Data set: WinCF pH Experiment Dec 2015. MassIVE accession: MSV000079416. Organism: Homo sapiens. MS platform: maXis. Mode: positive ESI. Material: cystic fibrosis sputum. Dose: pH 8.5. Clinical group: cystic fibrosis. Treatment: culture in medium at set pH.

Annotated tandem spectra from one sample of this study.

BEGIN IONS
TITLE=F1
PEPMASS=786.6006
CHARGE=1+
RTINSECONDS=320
102.053 8
120.082 7
133.083 8
136.079 9
179.039 9
184.072 100 C5H15NO4P+
185.082 9
217.115 10
219.141 7
245.068 7
256.877 9
257.122 8
261.035 7
264.267 7 C18H34N+
301.124 10
303.305 9 C22H39+
326.129 8
339.203 7
374.338 9 C25H44NO+
500.199 12
516.337 9
645.327 7
END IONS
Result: Fragments are those of a phosphatidylcholine. Mass fits PC 36:2, C44H84NO8P, as [M+H]+.

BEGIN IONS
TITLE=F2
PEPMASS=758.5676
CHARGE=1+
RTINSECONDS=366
125.000 8 C2H6O4P+
128.043 10
131.068 10
184.072 100 C5H15NO4P+
203.098 11
264.264 12
282.280 8 C18H36NO+
287.076 13
288.290 9 C17H38NO2+
311.973 10
340.292 9
347.312 8 C20H43O4+
419.356 10
437.202 12
438.194 9
448.080 11
460.836 9
506.202 9
566.962 9
568.236 9
606.255 9
644.838 10
END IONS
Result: Lipid: PC 34:2 (C42H80NO8P, [M+H]+).

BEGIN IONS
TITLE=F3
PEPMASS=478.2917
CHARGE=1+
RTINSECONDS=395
95.087 21
137.133 15 C10H17+
148.034 10
155.017 17
178.088 12
198.051 21 C5H13NO5P+
216.061 10
241.070 10
245.217 11
250.091 11
262.129 12
306.281 24
307.275 13
308.294 25 C20H38NO+
309.298 10
337.273 83 C21H37O3+
337.335 11
338.271 20
339.287 100 C21H39O3+
339.361 13
340.287 24
433.228 27
END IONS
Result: Fragments are those of a lysophosphatidylethanolamine. Mass fits LPE 18:2, C23H44NO7P, as [M+H]+.

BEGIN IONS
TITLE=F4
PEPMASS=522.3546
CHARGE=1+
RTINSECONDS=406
98.983 7 H4O4P+
104.107 26 C5H14NO+
184.072 100 C5H15NO4P+
185.075 11
339.287 28 C21H39O3+
340.290 5
352.284 5 C21H38NO3+
522.352 4 precursor
END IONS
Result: Level 3: LPC 18:1 | C26H52NO7P | [M+H]+.

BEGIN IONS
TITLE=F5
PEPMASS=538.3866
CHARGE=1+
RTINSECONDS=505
104.105 20
109.099 20
118.086 12 C5H12NO2+
155.009 15 C3H8O5P+
185.079 11 C9H13O4+
218.197 10
239.248 10
257.243 10
258.277 10 C16H36NO+
261.193 11
264.267 17 C18H34N+
265.247 10
282.314 16 C19H40N+
286.303 15
310.184 10
337.207 15
366.378 10
367.372 19
397.365 100 C25H49O3+
398.368 54
399.367 14
536.615 13
END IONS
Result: Lipid: LPE 22:0 (C27H56NO7P, [M+H]+).

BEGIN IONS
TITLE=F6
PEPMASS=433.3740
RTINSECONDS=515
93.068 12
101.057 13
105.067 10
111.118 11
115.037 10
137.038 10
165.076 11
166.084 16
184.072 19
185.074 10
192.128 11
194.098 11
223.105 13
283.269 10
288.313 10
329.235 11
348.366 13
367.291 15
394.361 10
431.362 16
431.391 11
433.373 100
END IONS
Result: No annotation.

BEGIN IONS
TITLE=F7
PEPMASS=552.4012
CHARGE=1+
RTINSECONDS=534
155.011 11 C3H8O5P+
175.021 12
201.030 11 C8H10O4P+
216.059 10
237.171 11 C14H23NO2+•
250.245 11
254.246 13 C16H32NO+
272.270 13
284.257 10 C17H34NO2+
340.357 11 C22H46NO+
353.214 10
375.254 11
377.397 13
380.391 13
411.379 100 C26H51O3+
412.385 26
447.175 10
492.567 10
494.574 13
519.440 10
550.407 27
550.621 34
END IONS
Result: Level 3: LPE 23:0 | C28H58NO7P | [M+H]+. Branching and the place of the chain on the backbone are not determined.

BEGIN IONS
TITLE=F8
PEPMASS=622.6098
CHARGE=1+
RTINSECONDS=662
111.115 14 C8H15+
149.132 25 C11H17+
252.264 24
254.248 13 C16H32NO+
262.251 13 C18H32N+
263.266 17
264.266 100 C18H34N+
264.855 12
265.269 44
268.253 14
282.281 47
284.300 15
286.318 13
323.271 17
326.305 13 C20H40NO2+
341.297 16
367.294 18
511.249 14
520.577 21 C36H74N+
557.571 14
619.431 13
620.605 12
END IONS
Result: ceramide; Cer 18:1;O2/22:0; C40H79NO3; [M+H]+. Double-bond positions are not determined.

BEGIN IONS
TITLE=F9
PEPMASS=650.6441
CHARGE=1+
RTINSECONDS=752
252.267 14 C17H34N+
264.267 100 C18H34N+
265.271 20
282.278 17 C18H36NO+
283.279 5
292.302 6
293.301 5
614.621 5 C42H80NO+ (2 H2O lost)
632.631 7 C42H82NO2+ (H2O lost)
647.570 4
END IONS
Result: ceramide; Cer 18:1;O2/24:0; C42H83NO3; [M+H]+.

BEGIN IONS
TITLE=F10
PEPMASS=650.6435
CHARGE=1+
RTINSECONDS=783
115.085 16
125.089 13
166.093 10
186.097 10
252.268 15 C17H34N+
254.286 14
264.269 100 C18H34N+
265.271 57
266.280 14
282.275 21
284.291 23
286.318 10
292.301 10
351.288 10 C22H39O3+
351.355 10
365.372 10
368.384 18
370.279 10
495.558 10
648.564 33
648.605 13
648.635 15
END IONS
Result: Lipid: Cer 18:1;O2/24:0 (C42H83NO3, [M+H]+).

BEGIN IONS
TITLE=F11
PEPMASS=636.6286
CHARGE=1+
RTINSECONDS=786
136.111 10 C9H14N+
167.143 8 C11H19O+
237.220 9 C16H29O+
252.306 9
264.267 100 C18H34N+
265.267 24
278.295 9
282.277 12 C18H36NO+
282.339 11
284.307 9
336.218 9
339.287 31 C21H39O3+
383.330 9
492.547 8 C34H70N+
495.573 18
508.543 18 C34H70NO+
510.567 21
538.584 11
603.523 9
618.624 14
634.584 11
634.715 12
END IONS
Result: [M+H]+ of Cer 18:1;O2/23:0, C41H81NO3 (rule-based lipid annotation).
